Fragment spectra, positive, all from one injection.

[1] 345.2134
129.1024:25 183.1130:16[C9H15N2O2+] 186.1239:89[C8H16N3O2+] 201.1235:100[C9H17N2O3+] 211.1080:16[C10H15N2O3+] 214.1188:18[C9H16N3O3+] 215.1030:22[C9H15N2O4+] 228.1346:44[C10H18N3O3+] 232.1295:40[C9H18N3O4+] 282.1815:16[C14H24N3O3+ (CH5NO2 lost)]
Result: Ion C15H29N4O5+, likely [M+H]+ of C15H28N4O5; structure open. (p = 1.00). Retention time: 1.9 min.

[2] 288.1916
129.1023:100 130.1056:3 132.1020:16[C6H14NO2+] 143.1181:3 157.0974:25[C7H13N2O2+] 189.1236:3
Result: Ion C13H26N3O4+, likely [M+H]+ of C13H25N3O4; structure open. (p = 0.97). Retention time: 1.9 min.
Ranked candidates for C13H25N3O4 [M+H]+: Gly-Val-Leu, CC(C)CC(NC(=O)C(NC(=O)CN)C(C)C)C(=O)O 32%; Gly-Val-Ile, CCC(C)C(NC(=O)C(NC(=O)CN)C(C)C)C(=O)O 7%; none of these 61%

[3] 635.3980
129.1024:6 132.1021:7[C6H14NO2+] 159.1131:90[C7H15N2O2+] 160.1163:3 173.1287:38[C8H17N2O2+] 187.1079:100[C8H15N2O3+] 188.1114:4 201.1236:40[C9H17N2O3+] 245.1139:2 318.2029:11[C14H28N3O5+]
Result: The ion is C28H55N6O10+. (p = 0.98). Retention time: 1.9 min.

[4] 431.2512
129.1024:30 132.1021:18[C6H14NO2+] 171.1131:73[C8H15N2O2+] 187.1443:19[C9H19N2O2+] 199.1079:100[C9H15N2O3+] 215.1394:53[C10H19N2O3+] 233.1500:68[C10H21N2O4+] 300.1559:23[C13H22N3O5+] 330.2028:58[C15H28N3O5+] 431.2506:42[C19H35N4O7+ (precursor)]
Result: Ion C19H35N4O7+, likely [M+H]+ of C19H34N4O7; structure open. (p = 1.00). Retention time: 2.1 min.

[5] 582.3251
127.0868:44[C6H11N2O+] 129.1024:31 155.0817:73[C7H11N2O2+] 169.1338:33[C9H17N2O+] 197.1286:33[C10H17N2O2+] 254.1502:83[C12H20N3O3+] 272.1608:100[C12H22N3O4+] 329.1823:92[C14H25N4O5+] 507.2932:48[C24H39N6O6+ (C2H5NO2 lost)] 582.3259:72[C26H44N7O8+ (precursor)]
Result: Ion C26H44N7O8+, likely [M+H]+ of C26H43N7O8; structure open. Likely class: Polypeptides. (p = 0.92). Retention time: 2.0 min.

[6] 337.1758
120.0809:8 128.1071:100[C7H14NO+] 129.1024:22 134.0450:10[C4H8NO4+] 173.1287:5[C8H17N2O2+] 182.0815:5[C9H12NO3+] 224.0920:19[C11H14NO4+] 237.1213:12 291.1704:4[C16H23N2O3+ (CH2O2 lost)] 337.1758:8[C17H25N2O5+ (precursor)]
Result: Ion C17H25N2O5+, likely [M+H]+ of C17H24N2O5; structure open. Likely class: Carboxylic acids and derivatives. (p = 0.98). Retention time: 2.1 min.

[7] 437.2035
110.0715:34[C5H8N3+] 120.0809:60 129.1024:89 166.0865:100[C9H12NO2+] 223.1080:33[C11H15N2O3+] 226.1190:85[C10H16N3O3+] 274.1188:31[C14H16N3O3+] 320.1243:28[C15H18N3O5+] 338.1352:75[C15H20N3O6+ (C5H9NO lost)] 437.2005:29[C20H29N4O7+ (precursor)]
Result: Ion C20H29N4O7+, likely [M+H]+ of C20H28N4O7; structure open. (p = 0.97). Retention time: 2.0 min.

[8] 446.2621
129.1024:27 132.1020:51[C6H14NO2+] 145.0609:29[C5H9N2O3+] 171.1130:49[C8H15N2O2+] 201.1235:49[C9H17N2O3+] 219.1342:51[C9H19N2O4+] 228.1346:36[C10H18N3O3+] 258.1451:33[C11H20N3O4+] 297.1561:49[C13H21N4O4+] 315.1666:100[C13H23N4O5+]
Result: Ion C19H36N5O7+, likely [M+H]+ of C19H35N5O7; structure open. (p = 0.97). Retention time: 2.0 min.

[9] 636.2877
118.0863:20[C5H12NO2+] 129.1024:34 136.0759:24[C8H10NO+] 171.0767:18[C7H11N2O3+] 209.0924:16[C10H13N2O3+] 215.1395:100[C10H19N2O3+] 260.1247:14[C10H18N3O5+] 265.1185:21[C13H17N2O4+] 293.1139:27[C14H17N2O5+] 407.1934:21[C19H27N4O6+]
Result: Ion C29H42N5O11+, likely [M+H]+ of C29H41N5O11; structure open. (p = 0.95). Retention time: 2.1 min.
Ranked candidates for C29H41N5O11 [M+H]+: CC(C)C(NC(=O)C1CCCN1C(=O)C(CCC(=O)O)NC(=O)C(CCC(=O)O)NC(=O)C(N)Cc1ccc(O)cc1)C(=O)O (in silico) 16%; none of these 84%

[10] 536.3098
110.0714:6[C5H8N3+] 129.1024:100 136.0758:11[C8H10NO+] 147.1130:6[C6H15N2O2+] 215.1395:13[C10H19N2O3+] 240.1346:20[C11H18N3O3+] 243.1343:8[C11H19N2O4+] 277.1554:9[C15H21N2O3+] 294.1817:41[C15H24N3O3+] 536.3104:8[C26H42N5O7+ (precursor)]
Result: Ion C26H42N5O7+, likely [M+H]+ of C26H41N5O7; structure open. (p = 0.97). Retention time: 1.8 min.

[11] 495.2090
120.0809:45 129.1024:26 166.0866:71[C9H12NO2+] 169.0974:25[C8H13N2O2+] 187.1080:41[C8H15N2O3+] 215.1030:56[C9H15N2O4+] 231.0616:34[C8H11N2O6+] 235.1081:41[C12H15N2O3+] 281.1136:100[C13H17N2O5+] 330.1301:45[C13H20N3O7+]
Result: Ion C22H31N4O9+, likely [M+H]+ of C22H30N4O9; structure open. (p = 1.00). Retention time: 2.1 min.
Ranked candidates for C22H30N4O9 [M+H]+: CC(C)C(N)C(=O)NC(CC(=O)O)C(=O)NC(CC(=O)O)C(=O)NC(Cc1ccccc1)C(=O)O (in silico) 16%; none of these 84%

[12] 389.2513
129.1024:5 232.1407:6[C8H18N5O3+] 241.1298:17[C10H17N4O3+] 258.1564:10[C10H20N5O3+] 271.1767:4[C12H23N4O3+] 276.1670:85[C10H22N5O4+] 277.1707:5 345.2249:6[C14H29N6O4+ (C2H4O lost)] 372.2246:3 389.2511:100[C16H33N6O5+ (precursor)]
Result: Ion C16H33N6O5+, likely [M+H]+ of C16H32N6O5; structure open. Likely class: Polypeptides. (p = 0.98). Retention time: 1.9 min.

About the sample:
Organism or sample type: Pseudomonas sp. GV054
MS platform: Q Exactive
Run details: strain: Pseudomonas sp. GV054; extract: methanol-water (1:1); medium: R2A; material: culture supernatant; method: C18 reverse phase, positive mode, Q Exactive
Dataset: Populus trees 153 microbial isolates
Tags: Populus tree, Plant-microbiome
Accession: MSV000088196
